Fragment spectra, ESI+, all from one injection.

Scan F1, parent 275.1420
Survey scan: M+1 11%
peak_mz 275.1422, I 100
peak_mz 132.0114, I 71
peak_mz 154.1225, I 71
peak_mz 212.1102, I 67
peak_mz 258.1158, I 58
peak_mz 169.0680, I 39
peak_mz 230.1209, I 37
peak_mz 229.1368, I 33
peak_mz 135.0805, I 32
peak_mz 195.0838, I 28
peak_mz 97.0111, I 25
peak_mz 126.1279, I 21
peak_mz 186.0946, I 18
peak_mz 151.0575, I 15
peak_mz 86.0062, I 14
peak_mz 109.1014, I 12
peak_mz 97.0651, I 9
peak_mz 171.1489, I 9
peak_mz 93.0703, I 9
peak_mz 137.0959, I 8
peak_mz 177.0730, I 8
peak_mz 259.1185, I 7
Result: C12H23N2O3S+; most likely C12H22N2O3S as [M+H]+. No structure assigned. Likely class: Carboxylic acids and derivatives. Retention time: 7.2 min. Collision energy 30.
Structure candidates for C12H22N2O3S [M+H]+, most likely first: NC(=O)CCCCCCCC1NC(C(=O)O)CS1 (in silico) (0.13) | other (0.87)
Fragment ions: m/z 275.1422 C12H23N2O3S+ (precursor) | m/z 258.1158 C12H20NO3S+ | m/z 230.1209 C11H20NO2S+ | m/z 229.1368 C11H21N2OS+ | m/z 212.1102 C11H18NOS+ | m/z 195.0838 C11H15OS+ | m/z 186.0946 C9H16NOS+ | m/z 177.0730 C11H13S+ | m/z 171.1489 C9H19N2O+ | m/z 169.0680 C9H13OS+ | m/z 154.1225 C9H16NO+ | m/z 151.0575 C9H11S+ | m/z 137.0959 C9H13O+ | m/z 135.0805 C9H11O+ | m/z 132.0114 C4H6NO2S+ | m/z 126.1279 C8H16N+ | m/z 109.1014 C8H13+ | m/z 97.0651 C6H9O+ | m/z 97.0111 C5H5S+ | m/z 93.0703 C7H9+ | m/z 86.0062 C3H4NS+

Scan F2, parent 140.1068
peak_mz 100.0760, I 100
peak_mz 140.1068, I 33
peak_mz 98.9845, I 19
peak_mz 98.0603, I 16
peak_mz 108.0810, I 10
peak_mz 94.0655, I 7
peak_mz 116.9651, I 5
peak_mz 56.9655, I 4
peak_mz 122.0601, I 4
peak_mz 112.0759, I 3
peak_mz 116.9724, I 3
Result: The ion is C8H14NO+. Retention time: 7.3 min. Collision energy 30.
Fragment ions: m/z 140.1068 C8H14NO+ (precursor) | m/z 108.0810 C7H10N+ | m/z 100.0760 C5H10NO+ | m/z 98.0603 C5H8NO+ | m/z 94.0655 C6H8N+

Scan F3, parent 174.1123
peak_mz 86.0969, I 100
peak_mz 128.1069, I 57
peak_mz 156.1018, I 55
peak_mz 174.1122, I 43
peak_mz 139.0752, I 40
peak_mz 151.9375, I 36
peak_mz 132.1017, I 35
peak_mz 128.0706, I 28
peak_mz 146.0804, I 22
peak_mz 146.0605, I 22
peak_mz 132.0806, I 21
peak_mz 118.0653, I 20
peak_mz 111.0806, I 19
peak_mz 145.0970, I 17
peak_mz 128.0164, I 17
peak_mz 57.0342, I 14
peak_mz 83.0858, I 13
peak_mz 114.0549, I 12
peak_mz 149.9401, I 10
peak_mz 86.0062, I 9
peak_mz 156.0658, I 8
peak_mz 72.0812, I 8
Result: The ion is C8H16NO3+. Likely class: Carboxylic acids and derivatives. Retention time: 7.3 min. Collision energy 30.
Structure candidates for C8H15NO3 [M+H]+, most likely first: N-acetyl-l-leucine, CC(=O)NC(CC(C)C)C(=O)O (0.26) | N-Acetyl-allo-isoleucine, CCC(C)C(NC(C)=O)C(=O)O (0.07) | other (0.67)
Fragment ions: m/z 174.1122 C8H16NO3+ (precursor) | m/z 156.1018 C8H14NO2+ | m/z 139.0752 C8H11O2+ | m/z 132.1017 C6H14NO2+ | m/z 128.1069 C7H14NO+ | m/z 128.0706 C6H10NO2+ | m/z 114.0549 C5H8NO2+ | m/z 111.0806 C7H11O+ | m/z 86.0969 C5H12N+ | m/z 83.0858 C6H11+ | m/z 72.0812 C4H10N+ | m/z 57.0342 C3H5O+

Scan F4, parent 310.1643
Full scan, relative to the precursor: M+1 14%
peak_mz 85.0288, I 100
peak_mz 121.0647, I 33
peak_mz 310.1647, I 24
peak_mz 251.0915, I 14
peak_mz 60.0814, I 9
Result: The ion is C16H24NO5+. Likely class: Fatty Acyls. Retention time: 7.3 min. Collision energy 30.
Fragment ions: m/z 310.1647 C16H24NO5+ (precursor) | m/z 251.0915 C13H15O5+ | m/z 121.0647 C8H9O+ | m/z 85.0288 C4H5O2+ | m/z 60.0814 C3H10N+

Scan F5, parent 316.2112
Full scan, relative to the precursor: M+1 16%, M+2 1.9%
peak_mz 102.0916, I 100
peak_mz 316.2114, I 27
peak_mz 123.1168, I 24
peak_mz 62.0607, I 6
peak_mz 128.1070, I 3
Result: The ion is C16H30NO5+. Likely class: Fatty Acyls. Retention time: 7.4 min. Collision energy 30.
Fragment ions: m/z 316.2114 C16H30NO5+ (precursor) | m/z 123.1168 C9H15+ | m/z 102.0916 C5H12NO+ | m/z 62.0607 C2H8NO+

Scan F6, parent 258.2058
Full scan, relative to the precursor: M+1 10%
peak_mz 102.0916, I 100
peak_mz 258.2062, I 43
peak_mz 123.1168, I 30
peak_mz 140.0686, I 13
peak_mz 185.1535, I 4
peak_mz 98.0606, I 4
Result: C14H28NO3+; most likely C14H27NO3 as [M+H]+. No structure assigned. Retention time: 7.4 min. Collision energy 30.
Structure candidates for C14H27NO3 [M+H]+, most likely first: CCC(=O)OC1CC(C)(C)N(CCO)C(C)(C)C1 (in silico) (0.06) | CCOC(=O)C1CC(C)(C)N(CCO)C(C)(C)C1 (0.06) | other (0.88)
Fragment ions: m/z 258.2062 C14H28NO3+ (precursor) | m/z 185.1535 C11H21O2+ | m/z 123.1168 C9H15+ | m/z 102.0916 C5H12NO+ | m/z 98.0606 C5H8NO+

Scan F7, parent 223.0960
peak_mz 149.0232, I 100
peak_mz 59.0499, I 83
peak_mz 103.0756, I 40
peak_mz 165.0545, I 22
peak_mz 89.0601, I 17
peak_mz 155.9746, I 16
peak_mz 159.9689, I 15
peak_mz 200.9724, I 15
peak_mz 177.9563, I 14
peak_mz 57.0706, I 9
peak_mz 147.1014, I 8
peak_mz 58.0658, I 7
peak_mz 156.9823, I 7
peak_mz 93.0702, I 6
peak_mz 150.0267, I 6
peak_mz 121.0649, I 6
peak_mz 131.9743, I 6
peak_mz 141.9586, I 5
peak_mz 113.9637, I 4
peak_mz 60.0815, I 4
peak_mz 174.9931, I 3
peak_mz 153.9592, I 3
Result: C12H15O4+; most likely C12H14O4 as [M+H]+. No structure assigned. Retention time: 7.4 min. Collision energy 30.
Fragment ions: m/z 165.0545 C9H9O3+ | m/z 149.0232 C8H5O3+ | m/z 121.0649 C8H9O+ | m/z 103.0756 C5H11O2+ | m/z 93.0702 C7H9+ | m/z 89.0601 C4H9O2+ | m/z 59.0499 C3H7O+ | m/z 57.0706 C4H9+

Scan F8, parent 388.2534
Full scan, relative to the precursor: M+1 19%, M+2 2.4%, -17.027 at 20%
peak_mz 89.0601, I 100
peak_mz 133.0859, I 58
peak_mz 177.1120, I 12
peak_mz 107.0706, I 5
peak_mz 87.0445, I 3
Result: Best structure, with high confidence: Octaethylene glycol, OCCOCCOCCOCCOCCOCCOCCOCCO (C16H34O9, [M+NH4]+). Likely class: Organooxygen compounds. Retention time: 7.5 min. Collision energy 30.
Structure candidates for C16H34O9 [M+NH4]+, most likely first: Octaethylene glycol, OCCOCCOCCOCCOCCOCCOCCOCCO (0.91) | other (0.09)
Fragment ions: m/z 177.1120 C8H17O4+ (*CCOCCOCCOCCO) | m/z 133.0859 C6H13O3+ (*CCOCCOCCO) | m/z 107.0706 C4H11O3+ (*OCCOCCO) | m/z 89.0601 C4H9O2+ (*CCOCCO)

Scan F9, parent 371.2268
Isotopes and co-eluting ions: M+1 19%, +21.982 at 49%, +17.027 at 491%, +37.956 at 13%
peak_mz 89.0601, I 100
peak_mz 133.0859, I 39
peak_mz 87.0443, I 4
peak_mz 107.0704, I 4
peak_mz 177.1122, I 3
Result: Best structure, with high confidence: Octaethylene glycol, OCCOCCOCCOCCOCCOCCOCCOCCO (C16H34O9, [M+H]+). Likely class: Organooxygen compounds. Retention time: 7.5 min. Collision energy 30.
Structure candidates for C16H34O9 [M+H]+, most likely first: Octaethylene glycol, OCCOCCOCCOCCOCCOCCOCCOCCO (0.92) | other (0.08)
Fragment ions: m/z 133.0859 C6H13O3+ (*CCOCCOCCO) | m/z 89.0601 C4H9O2+ (*CCOCCO)

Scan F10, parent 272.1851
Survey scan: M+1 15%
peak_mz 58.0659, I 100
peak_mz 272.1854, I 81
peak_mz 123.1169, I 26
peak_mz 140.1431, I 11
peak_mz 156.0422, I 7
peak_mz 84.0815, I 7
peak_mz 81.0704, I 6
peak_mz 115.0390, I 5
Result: C14H26NO4+; most likely C14H25NO4 as [M+H]+. No structure assigned. Likely class: Fatty Acyls. Retention time: 7.6 min. Collision energy 30.
Structure candidates for C14H25NO4 [M+H]+, most likely first: COC(=O)CCC(=O)OC1CC(C)(C)NC(C)(C)C1 (0.25) | CC1(C)CC(OC(=O)CCCC(=O)O)CC(C)(C)N1 (0.23) | CC(CC(=O)OC1CC(C)(C)NC(C)(C)C1)C(=O)O (0.04) | other (0.48)
Fragment ions: m/z 272.1854 C14H26NO4+ (precursor) | m/z 140.1431 C9H18N+ | m/z 123.1169 C9H15+ | m/z 115.0390 C5H7O3+ | m/z 84.0815 C5H10N+ | m/z 81.0704 C6H9+ | m/z 58.0659 C3H8N+

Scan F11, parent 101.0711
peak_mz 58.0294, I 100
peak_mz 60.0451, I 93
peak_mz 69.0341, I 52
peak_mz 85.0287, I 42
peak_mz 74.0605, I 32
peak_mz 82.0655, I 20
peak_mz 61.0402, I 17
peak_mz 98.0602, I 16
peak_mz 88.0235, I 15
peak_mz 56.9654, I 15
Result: The ion is C4H9N2O+. Retention time: 7.6 min. Collision energy 30.
Fragment ions: m/z 74.0605 C3H8NO+ | m/z 60.0451 C2H6NO+ | m/z 58.0294 C2H4NO+

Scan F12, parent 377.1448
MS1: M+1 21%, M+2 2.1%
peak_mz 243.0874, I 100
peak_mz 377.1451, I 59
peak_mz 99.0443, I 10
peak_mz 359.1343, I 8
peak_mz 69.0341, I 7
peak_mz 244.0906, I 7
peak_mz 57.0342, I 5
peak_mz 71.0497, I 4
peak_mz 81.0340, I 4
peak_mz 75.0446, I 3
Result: [M+H]+ of Riboflavin (C17H20N4O6); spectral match. Cc1cc2nc3c(=O)[nH]c(=O)nc-3n(CC(O)C(O)C(O)CO)c2cc1C. Retention time: 7.6 min. Collision energy 30.
Fragment ions: m/z 377.1451 C17H21N4O6+ (precursor) | m/z 99.0443 C5H7O2+ | m/z 81.0340 C5H5O+ | m/z 75.0446 C3H7O2+ | m/z 71.0497 C4H7O+ | m/z 69.0341 C4H5O+ | m/z 57.0342 C3H5O+

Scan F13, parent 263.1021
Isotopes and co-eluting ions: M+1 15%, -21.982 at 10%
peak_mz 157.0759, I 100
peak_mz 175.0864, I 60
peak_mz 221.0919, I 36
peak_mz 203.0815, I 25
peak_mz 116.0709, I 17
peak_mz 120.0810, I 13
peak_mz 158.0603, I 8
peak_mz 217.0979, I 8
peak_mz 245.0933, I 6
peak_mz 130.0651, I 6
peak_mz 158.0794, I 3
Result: C13H15N2O4+; most likely C13H14N2O4 as [M+H]+. No structure assigned. Likely class: Indoles and derivatives. Retention time: 7.6 min. Collision energy 30.
Structure candidates for C13H14N2O4 [M+H]+, most likely first: CC(=O)N1C(C(=O)O)CC2(O)c3ccccc3NC12 (0.40) | 2-acetamido-3-(2-oxo-1,3-dihydroindol-3-yl)propanoic acid, CC(=O)NC(CC1C(=O)Nc2ccccc21)C(=O)O (0.16) | other (0.44)
Fragment ions: m/z 245.0933 C13H13N2O3+ | m/z 221.0919 C11H13N2O3+ | m/z 217.0979 C12H13N2O2+ | m/z 203.0815 C11H11N2O2+ | m/z 175.0864 C10H11N2O+ | m/z 158.0603 C10H8NO+ | m/z 157.0759 C10H9N2+ | m/z 130.0651 C9H8N+ | m/z 120.0810 C8H10N+ | m/z 116.0709 C5H10NO2+

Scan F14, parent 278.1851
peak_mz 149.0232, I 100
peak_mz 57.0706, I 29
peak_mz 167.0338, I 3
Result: Unknown. Retention time: 7.6 min. Collision energy 30.

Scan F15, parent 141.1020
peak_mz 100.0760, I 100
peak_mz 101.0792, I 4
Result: The ion is C7H13N2O+. Retention time: 7.7 min. Collision energy 30.
Fragment ions: m/z 100.0760 C5H10NO+

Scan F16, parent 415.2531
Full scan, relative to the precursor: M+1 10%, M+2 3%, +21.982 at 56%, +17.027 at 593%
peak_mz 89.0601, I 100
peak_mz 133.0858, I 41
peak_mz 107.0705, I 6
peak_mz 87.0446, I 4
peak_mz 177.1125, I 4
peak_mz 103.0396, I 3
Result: [M+H]+ of C18H38O10. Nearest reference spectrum Nonaethylene glycol, OCCOCCOCCOCCOCCOCCOCCOCCOCCO; the fit is partial, so an isomer is as likely. (Organic oxygen compounds > Organooxygen compounds). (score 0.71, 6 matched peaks). Retention time: 7.8 min. Collision energy 30.
Fragment ions: m/z 177.1125 C8H17O4+ | m/z 133.0858 C6H13O3+ | m/z 107.0705 C4H11O3+ | m/z 89.0601 C4H9O2+ | m/z 87.0446 C4H7O2+

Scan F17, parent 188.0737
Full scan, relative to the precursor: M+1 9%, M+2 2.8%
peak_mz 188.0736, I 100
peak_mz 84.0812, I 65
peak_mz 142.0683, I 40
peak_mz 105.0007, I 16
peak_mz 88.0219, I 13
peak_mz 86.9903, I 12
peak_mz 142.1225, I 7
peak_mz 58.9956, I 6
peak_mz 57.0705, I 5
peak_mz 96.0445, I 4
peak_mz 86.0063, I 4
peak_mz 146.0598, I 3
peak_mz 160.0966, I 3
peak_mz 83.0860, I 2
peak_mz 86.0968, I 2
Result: The ion is C8H14NO2S+. Likely class: Carboxylic acids and derivatives. Retention time: 7.8 min. Collision energy 30.
Fragment ions: m/z 188.0736 C8H14NO2S+ (precursor) | m/z 142.0683 C7H12NS+ | m/z 105.0007 C3H5O2S+ | m/z 96.0445 C5H6NO+ | m/z 88.0219 C3H6NS+ | m/z 86.9903 C3H3OS+ | m/z 86.0063 C3H4NS+ | m/z 84.0812 C5H10N+ | m/z 58.9956 C2H3S+ | m/z 57.0705 C4H9+

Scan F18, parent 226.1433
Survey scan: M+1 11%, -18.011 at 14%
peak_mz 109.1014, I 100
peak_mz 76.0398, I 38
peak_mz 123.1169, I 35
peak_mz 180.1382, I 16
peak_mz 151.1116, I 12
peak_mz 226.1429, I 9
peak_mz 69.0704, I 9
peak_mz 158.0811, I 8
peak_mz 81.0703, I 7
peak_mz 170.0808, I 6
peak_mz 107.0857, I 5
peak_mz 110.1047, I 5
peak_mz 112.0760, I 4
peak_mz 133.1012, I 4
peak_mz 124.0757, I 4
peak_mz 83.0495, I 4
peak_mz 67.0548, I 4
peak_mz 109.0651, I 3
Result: The ion is C12H20NO3+. Likely class: Carboxylic acids and derivatives. Retention time: 7.8 min. Collision energy 30.
Fragment ions: m/z 226.1429 C12H20NO3+ (precursor) | m/z 180.1382 C11H18NO+ | m/z 170.0808 C8H12NO3+ | m/z 158.0811 C7H12NO3+ | m/z 151.1116 C10H15O+ | m/z 123.1169 C9H15+ | m/z 112.0760 C6H10NO+ | m/z 109.1014 C8H13+ | m/z 107.0857 C8H11+ | m/z 81.0703 C6H9+ | m/z 76.0398 C2H6NO2+ | m/z 69.0704 C5H9+

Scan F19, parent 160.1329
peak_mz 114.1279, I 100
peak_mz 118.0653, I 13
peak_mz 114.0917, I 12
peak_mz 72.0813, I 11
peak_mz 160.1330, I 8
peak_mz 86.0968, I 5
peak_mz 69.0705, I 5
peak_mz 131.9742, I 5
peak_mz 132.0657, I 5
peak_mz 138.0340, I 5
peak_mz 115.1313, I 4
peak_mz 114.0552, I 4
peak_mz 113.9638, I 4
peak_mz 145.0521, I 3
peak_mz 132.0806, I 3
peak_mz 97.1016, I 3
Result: The ion is C8H18NO2+. Likely class: Carboxylic acids and derivatives. Retention time: 7.8 min. Collision energy 30.
Fragment ions: m/z 160.1330 C8H18NO2+ (precursor) | m/z 114.1279 C7H16N+ | m/z 114.0917 C6H12NO+ | m/z 86.0968 C5H12N+ | m/z 72.0813 C4H10N+ | m/z 69.0705 C5H9+

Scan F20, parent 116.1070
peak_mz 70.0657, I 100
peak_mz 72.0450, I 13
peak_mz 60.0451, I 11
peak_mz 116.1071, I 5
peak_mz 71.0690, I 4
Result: The ion is C6H14NO+. Retention time: 7.9 min. Collision energy 30.
Fragment ions: m/z 116.1071 C6H14NO+ (precursor) | m/z 72.0450 C3H6NO+ | m/z 70.0657 C4H8N+ | m/z 60.0451 C2H6NO+

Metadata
Species: Mus musculus
MS platform: Thermo Q Exactive Orbitrap
Strain: C57BL/6
Treatment: unilateral ischemia-reperfusion (UIR)
Method: positive mode
Time: day 21 after surgery
Material: kidney
Dataset: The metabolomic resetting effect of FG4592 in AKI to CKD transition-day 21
